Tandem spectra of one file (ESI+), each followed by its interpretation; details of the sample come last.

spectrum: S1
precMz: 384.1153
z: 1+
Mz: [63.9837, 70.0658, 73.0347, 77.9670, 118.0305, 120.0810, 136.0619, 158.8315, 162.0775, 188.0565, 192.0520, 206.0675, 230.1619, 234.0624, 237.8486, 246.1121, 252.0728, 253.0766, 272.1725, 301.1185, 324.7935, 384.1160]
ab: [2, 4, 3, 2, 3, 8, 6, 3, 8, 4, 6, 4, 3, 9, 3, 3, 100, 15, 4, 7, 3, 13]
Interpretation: Assigned ions: 234.0624 C9H8N5O3+, 206.0675 C8H8N5O2+, 192.0520 C7H6N5O2+, 162.0775 C7H8N5+, 136.0619 C5H6N5+. [M+H]+ of C14H17N5O8. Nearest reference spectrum S-N6-succinyladenosine, O=C(O)CC(Nc1ncnc2c1ncn2C1OC(CO)C(O)C1O)C(=O)O; the fit is partial, so an isomer is as likely. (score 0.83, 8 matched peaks). Retention time: 42 s.

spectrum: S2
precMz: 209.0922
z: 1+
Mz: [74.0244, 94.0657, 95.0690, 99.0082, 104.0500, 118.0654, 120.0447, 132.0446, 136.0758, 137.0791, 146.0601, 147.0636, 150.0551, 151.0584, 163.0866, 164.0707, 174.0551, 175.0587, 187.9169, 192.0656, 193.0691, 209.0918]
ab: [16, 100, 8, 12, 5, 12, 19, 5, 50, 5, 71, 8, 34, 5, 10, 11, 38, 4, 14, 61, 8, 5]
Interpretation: Neutral formula C10H12N2O3 ([M+H]+); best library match Kynurenine, SMILES Nc1ccccc1C(=O)CC(N)C(=O)O. Class: Organic oxygen compounds > Organooxygen compounds. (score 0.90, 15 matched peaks). Retention time: 32 s.

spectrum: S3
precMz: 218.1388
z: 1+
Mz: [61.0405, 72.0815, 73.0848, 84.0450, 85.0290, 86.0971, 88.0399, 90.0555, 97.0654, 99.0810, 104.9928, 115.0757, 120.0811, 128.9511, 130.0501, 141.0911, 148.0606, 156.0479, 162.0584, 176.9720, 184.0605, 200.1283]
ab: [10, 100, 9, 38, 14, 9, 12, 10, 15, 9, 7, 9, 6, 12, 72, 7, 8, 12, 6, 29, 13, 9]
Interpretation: Composition C10H20NO4+; not identified further. Confidence 1.00. Retention time: 26 s.

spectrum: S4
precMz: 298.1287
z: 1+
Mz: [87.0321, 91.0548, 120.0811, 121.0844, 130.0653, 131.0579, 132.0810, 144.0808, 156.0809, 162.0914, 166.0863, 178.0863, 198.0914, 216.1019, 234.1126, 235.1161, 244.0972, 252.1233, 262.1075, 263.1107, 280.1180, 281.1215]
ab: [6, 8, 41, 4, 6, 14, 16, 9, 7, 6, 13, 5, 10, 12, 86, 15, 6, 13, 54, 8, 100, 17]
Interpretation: Assigned ions: 280.1180 C14H18NO5+, 262.1075 C14H16NO4+, 234.1126 C13H16NO3+, 166.0863 C9H12NO2+, 132.0810 C9H10N+, 120.0811 C8H10N+. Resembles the [M+H]+ spectrum of a known compound (O=CC(NC(Cc1ccccc1)C(=O)O)C(O)C(O)C(O)CO, m/z 328.1391); the precursor differs by -CH2O. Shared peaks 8, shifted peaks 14. Ion C14H20NO6+, neutral C14H19NO6. The scaffold is a hypothesis. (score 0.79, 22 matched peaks). Retention time: 34 s.

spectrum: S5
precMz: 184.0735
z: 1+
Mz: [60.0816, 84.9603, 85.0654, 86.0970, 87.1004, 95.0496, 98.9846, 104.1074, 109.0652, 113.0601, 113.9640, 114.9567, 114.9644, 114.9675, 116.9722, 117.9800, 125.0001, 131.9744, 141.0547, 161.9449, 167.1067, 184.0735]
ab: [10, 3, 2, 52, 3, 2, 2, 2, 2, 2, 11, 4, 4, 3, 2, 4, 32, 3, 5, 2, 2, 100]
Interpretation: Composition C5H15NO4P+; not identified further. Likely class: Organonitrogen compounds. Confidence 1.00. Retention time: 32 s.

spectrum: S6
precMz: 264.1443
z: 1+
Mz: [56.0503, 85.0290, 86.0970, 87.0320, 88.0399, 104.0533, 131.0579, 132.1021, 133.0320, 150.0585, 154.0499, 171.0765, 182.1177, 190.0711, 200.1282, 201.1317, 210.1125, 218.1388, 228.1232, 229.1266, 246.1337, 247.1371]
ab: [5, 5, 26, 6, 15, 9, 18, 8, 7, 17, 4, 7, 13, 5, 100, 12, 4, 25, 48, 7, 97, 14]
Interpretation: Fragment formulas: 246.1337 C11H20NO5+, 228.1232 C11H18NO4+, 218.1388 C10H20NO4+, 200.1282 C10H18NO3+, 88.0399 C3H6NO2+, 86.0970 C5H12N+. C11H22NO6+; most likely C11H21NO6 as [M+H]+. No structure assigned. Likely class: Carboxylic acids and derivatives. Confidence 0.97. Retention time: 23 s.
Chance of each structure for C11H21NO6 [M+H]+: CC(C)CC(NCC(=O)C(O)C(O)CO)C(=O)O, p=19% | CC(C)CC(NCC1(O)OCC(O)C1O)C(=O)O (in silico), p=6% | other, p=75%

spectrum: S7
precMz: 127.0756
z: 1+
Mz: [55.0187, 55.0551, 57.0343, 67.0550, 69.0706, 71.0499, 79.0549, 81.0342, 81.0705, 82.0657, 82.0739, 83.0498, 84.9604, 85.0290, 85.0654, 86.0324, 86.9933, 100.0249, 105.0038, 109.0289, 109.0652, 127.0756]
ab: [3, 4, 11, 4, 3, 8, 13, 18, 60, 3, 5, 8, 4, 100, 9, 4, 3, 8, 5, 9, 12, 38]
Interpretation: Composition C7H11O2+; not identified further. Confidence 1.00. Retention time: 39 s.

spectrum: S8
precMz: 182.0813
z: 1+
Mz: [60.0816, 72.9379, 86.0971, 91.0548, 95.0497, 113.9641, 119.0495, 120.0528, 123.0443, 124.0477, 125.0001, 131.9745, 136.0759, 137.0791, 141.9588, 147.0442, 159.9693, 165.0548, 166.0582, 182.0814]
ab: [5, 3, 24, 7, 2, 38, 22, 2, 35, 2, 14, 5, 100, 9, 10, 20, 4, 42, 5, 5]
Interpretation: Main product ions: 165.0548 C9H9O3+, 136.0759 C8H10NO+, 123.0443 C7H7O2+. Tyrosine, NC(Cc1ccc(O)cc1)C(=O)O; C9H11NO3, [M+H]+. No standard was run. Confidence 0.92. Retention time: 21 s.
Chance of each structure for C9H11NO3 [M+H]+: Tyrosine, NC(Cc1ccc(O)cc1)C(=O)O, p=92% | other, p=8%

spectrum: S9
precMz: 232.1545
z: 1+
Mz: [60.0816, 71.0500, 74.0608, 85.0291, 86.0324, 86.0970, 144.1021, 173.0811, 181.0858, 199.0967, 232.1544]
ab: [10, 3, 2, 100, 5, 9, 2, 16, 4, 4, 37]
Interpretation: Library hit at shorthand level: CAR 4:0 | C11H21NO4 | [M+H]+. Branching and the place of the chain on the backbone are not determined. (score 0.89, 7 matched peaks). Retention time: 45 s.

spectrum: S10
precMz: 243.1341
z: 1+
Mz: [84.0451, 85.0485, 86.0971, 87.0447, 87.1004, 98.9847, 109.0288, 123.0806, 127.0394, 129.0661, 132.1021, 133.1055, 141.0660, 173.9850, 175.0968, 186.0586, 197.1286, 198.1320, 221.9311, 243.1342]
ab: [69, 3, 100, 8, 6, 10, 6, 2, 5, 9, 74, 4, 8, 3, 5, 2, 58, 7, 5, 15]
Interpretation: Fragments: 132.1021 C6H14NO2+, 86.0971 C5H12N+. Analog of Pyroglutamylvaline (CC(C)C(NC(=O)C1CCC(=O)N1)C(=O)O); mass difference +14.0157, +CH2. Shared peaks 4, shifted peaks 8. So [M+H]+ of C11H18N2O4. Suggests one more CH2 (methylated form or homolog). The scaffold is a hypothesis. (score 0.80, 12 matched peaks). Retention time: 43 s.

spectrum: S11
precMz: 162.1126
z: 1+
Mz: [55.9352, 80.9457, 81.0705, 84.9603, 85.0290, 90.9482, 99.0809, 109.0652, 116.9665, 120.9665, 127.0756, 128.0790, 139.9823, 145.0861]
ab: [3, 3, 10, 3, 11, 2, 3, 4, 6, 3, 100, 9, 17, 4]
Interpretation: C7H16NO3+; most likely C7H12O3 as [M+NH4]+. No structure assigned. Confidence 0.96. Retention time: 38 s.

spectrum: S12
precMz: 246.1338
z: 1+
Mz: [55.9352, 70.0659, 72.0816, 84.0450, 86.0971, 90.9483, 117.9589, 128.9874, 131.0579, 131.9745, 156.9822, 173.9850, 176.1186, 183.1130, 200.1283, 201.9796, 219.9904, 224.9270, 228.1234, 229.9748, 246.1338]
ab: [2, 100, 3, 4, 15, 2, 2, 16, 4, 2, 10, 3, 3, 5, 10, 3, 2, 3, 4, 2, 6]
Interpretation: Fragments: 228.1234 C11H18NO4+, 200.1283 C10H18NO3+, 86.0971 C5H12N+, 70.0659 C4H8N+. C11H20NO5+; most likely C11H19NO5 as [M+H]+. No structure assigned. Likely class: Carboxylic acids and derivatives. Confidence 0.92. Retention time: 25 s.

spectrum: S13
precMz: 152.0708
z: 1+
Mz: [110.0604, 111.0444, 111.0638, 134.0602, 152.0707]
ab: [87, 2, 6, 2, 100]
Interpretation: Composition C8H10NO2+; not identified further. Confidence 1.00. Retention time: 45 s.

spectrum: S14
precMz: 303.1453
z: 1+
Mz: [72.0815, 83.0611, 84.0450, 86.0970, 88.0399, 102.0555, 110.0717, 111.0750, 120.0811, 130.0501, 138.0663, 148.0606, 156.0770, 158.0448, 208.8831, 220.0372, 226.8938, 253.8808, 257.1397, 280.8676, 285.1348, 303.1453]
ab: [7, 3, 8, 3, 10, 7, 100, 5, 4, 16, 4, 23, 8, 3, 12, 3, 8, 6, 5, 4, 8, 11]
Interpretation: C15H19N4O3+; most likely C15H18N4O3 as [M+H]+. No structure assigned. Likely class: Carboxylic acids and derivatives. Confidence 0.96. Retention time: 26 s.
Chance of each structure for C15H18N4O3 [M+H]+: Histidinyl-Phenylalanine, NC(Cc1cnc[nH]1)C(=O)NC(Cc1ccccc1)C(=O)O, p=32% | Phe-his, NC(Cc1ccccc1)C(=O)NC(Cc1cnc[nH]1)C(=O)O, p=4% | other, p=64%

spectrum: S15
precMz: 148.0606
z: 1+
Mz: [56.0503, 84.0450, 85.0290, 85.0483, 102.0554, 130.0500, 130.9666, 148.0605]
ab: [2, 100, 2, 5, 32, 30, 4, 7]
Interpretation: C5H9NO4, seen as [M+H]+. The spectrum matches glutamic acid, NC(CCC(=O)O)C(=O)O (MSI level 2). (Organic acids and derivatives / Carboxylic acids and derivatives). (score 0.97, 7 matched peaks). Retention time: 27 s.

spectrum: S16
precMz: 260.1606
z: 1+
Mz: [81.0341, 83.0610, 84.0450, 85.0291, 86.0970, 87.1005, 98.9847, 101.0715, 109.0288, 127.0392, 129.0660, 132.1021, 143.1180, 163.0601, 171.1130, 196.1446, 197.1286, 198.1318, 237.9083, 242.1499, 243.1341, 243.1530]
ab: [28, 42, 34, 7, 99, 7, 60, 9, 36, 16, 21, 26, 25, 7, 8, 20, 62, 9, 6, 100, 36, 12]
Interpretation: C11H22N3O4+; most likely C11H21N3O4 as [M+H]+. No structure assigned. Likely class: Carboxylic acids and derivatives. Confidence 0.96. Retention time: 32 s.
Chance of each structure for C11H21N3O4 [M+H]+: Gln-Ile, CCC(C)C(NC(=O)C(N)CCC(N)=O)C(=O)O, p=10% | Gln-Leu, CC(C)CC(NC(=O)C(N)CCC(N)=O)C(=O)O, p=6% | other, p=84%

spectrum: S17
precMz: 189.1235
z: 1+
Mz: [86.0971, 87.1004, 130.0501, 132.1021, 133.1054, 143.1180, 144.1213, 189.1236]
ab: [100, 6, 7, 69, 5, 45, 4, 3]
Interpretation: C8H17N2O3+; most likely C8H16N2O3 as [M+H]+. No structure assigned. Likely class: Carboxylic acids and derivatives. Confidence 0.96. Retention time: 39 s.
Chance of each structure for C8H16N2O3 [M+H]+: Gly-Ile, CCC(C)C(NC(=O)CN)C(=O)O, p=15% | Gly-Leu, CC(C)CC(NC(=O)CN)C(=O)O, p=12% | other, p=73%

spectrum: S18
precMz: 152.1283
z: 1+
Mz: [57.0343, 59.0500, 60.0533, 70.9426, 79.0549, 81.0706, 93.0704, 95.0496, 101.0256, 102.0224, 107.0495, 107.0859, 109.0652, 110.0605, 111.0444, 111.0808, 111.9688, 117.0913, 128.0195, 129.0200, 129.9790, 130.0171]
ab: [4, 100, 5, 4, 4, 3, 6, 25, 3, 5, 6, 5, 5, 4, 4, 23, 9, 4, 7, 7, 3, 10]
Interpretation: C6H18NO3+; most likely C6H14O3 as [M+NH4]+. No structure assigned. Likely class: Organooxygen compounds. Confidence 0.96. Retention time: 36 s.
Chance of each structure for C6H14O3 [M+NH4]+: poly(propylene glycol) macromolecule, CC(O)COC(C)CO, p=11% | 1,1'-oxydi-2-propanol, CC(O)COCC(C)O, p=7% | other, p=82%

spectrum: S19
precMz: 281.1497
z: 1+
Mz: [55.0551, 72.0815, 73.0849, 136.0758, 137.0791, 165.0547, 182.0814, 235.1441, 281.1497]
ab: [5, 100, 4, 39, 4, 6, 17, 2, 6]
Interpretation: Neutral formula C14H20N2O4 ([M+H]+); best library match Val-Tyr, SMILES CC(C)C(N)C(=O)NC(Cc1ccc(O)cc1)C(=O)O. Compound class: Carboxylic acids and derivatives. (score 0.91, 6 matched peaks). Retention time: 38 s.

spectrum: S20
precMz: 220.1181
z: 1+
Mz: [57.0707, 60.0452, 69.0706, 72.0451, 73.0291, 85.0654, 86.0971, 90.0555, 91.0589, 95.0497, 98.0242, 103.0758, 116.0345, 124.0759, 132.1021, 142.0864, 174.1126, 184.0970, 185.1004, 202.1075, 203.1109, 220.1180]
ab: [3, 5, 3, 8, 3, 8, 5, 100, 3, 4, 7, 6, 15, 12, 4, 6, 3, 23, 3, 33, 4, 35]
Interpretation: [M+H]+ of pantothenic acid (C9H17NO5); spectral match. CC(C)(CO)C(O)C(=O)NCCC(=O)O Regioisomers cannot be ruled out by MS2. Belongs to Organic oxygen compounds > Organooxygen compounds. Retention time: 36 s.

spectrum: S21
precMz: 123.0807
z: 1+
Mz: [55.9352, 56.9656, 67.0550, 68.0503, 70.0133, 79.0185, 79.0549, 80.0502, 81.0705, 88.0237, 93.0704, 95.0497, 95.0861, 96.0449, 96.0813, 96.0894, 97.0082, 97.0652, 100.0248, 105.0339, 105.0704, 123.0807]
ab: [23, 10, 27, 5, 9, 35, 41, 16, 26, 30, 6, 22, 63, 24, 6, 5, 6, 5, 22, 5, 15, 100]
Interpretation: C8H11O+; most likely C8H10O as [M+H]+. No structure assigned. Confidence 0.91. Retention time: 42 s.

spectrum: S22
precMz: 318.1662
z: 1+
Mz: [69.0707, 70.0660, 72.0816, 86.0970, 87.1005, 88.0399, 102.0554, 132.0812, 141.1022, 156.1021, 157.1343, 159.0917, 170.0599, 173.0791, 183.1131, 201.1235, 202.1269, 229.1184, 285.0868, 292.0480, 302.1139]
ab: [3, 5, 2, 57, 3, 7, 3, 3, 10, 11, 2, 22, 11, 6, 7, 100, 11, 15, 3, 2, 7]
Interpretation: Fragment formulas: 229.1184 C10H17N2O4+, 201.1235 C9H17N2O3+, 159.0917 C10H11N2+, 86.0970 C5H12N+. C13H24N3O6+; most likely C13H23N3O6 as [M+H]+. No structure assigned. Likely class: Polypeptides. Confidence 0.97. Retention time: 37 s.
Chance of each structure for C13H23N3O6 [M+H]+: Asp-Ile-Ala, CCC(C)C(NC(=O)C(N)CC(=O)O)C(=O)NC(C)C(=O)O, p=30% | Ile-Asp-Ala, CCC(C)C(N)C(=O)NC(CC(=O)O)C(=O)NC(C)C(=O)O, p=4% | other, p=66%

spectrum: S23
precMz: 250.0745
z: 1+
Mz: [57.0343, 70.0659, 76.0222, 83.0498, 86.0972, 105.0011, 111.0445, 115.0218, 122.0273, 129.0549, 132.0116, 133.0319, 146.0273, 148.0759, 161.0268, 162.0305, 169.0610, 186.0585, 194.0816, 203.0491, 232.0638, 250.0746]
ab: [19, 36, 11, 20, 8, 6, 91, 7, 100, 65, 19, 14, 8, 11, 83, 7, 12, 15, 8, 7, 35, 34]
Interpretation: Peaks explained: 161.0268 C6H9O3S+, 122.0273 C3H8NO2S+, 111.0445 C6H7O2+. C9H16NO5S+; most likely C9H15NO5S as [M+H]+. No structure assigned. Likely class: Carboxylic acids and derivatives. Confidence 0.96. Retention time: 26 s.
Chance of each structure for C9H15NO5S [M+H]+: CCC(=O)CC(SCC(N)C(=O)O)C(=O)O (in silico), p=12% | other, p=88%

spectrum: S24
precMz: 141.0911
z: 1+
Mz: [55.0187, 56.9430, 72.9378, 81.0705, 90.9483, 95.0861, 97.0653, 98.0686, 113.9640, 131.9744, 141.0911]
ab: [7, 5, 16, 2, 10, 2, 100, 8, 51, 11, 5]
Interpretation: Composition C8H13O2+; not identified further. Confidence 1.00. Retention time: 43 s.
Chance of each structure for C8H12O2 [M+H]+: ethenyl hex-2-enoate, C=COC(=O)C=CCCC, p=23% | 6-ethenoxyhex-1-en-3-one, C=COCCCC(=O)C=C, p=7% | CCCC=CC(=O)CC=O (in silico), p=5% | 5-oxooct-6-enal, CC=CC(=O)CCCC=O, p=4% | ethenyl 4-methylpent-2-enoate, C=COC(=O)C=CC(C)C, p=4% | other, p=57%

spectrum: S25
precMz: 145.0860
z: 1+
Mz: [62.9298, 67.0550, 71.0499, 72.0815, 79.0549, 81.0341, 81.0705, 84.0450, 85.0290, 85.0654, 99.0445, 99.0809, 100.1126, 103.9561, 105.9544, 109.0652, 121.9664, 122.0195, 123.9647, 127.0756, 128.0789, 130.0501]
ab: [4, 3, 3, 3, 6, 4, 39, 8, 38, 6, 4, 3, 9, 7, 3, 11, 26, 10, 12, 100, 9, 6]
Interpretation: C7H13O3+; most likely C7H12O3 as [M+H]+. No structure assigned. Confidence 0.97. Retention time: 39 s.

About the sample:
Sample origin: Homo sapiens
MS platform: Q Exactive
Study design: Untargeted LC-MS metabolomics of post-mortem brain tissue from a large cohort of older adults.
Material: brain tissue
Project: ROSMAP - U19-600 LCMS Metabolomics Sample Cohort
Keywords: brain
Accession: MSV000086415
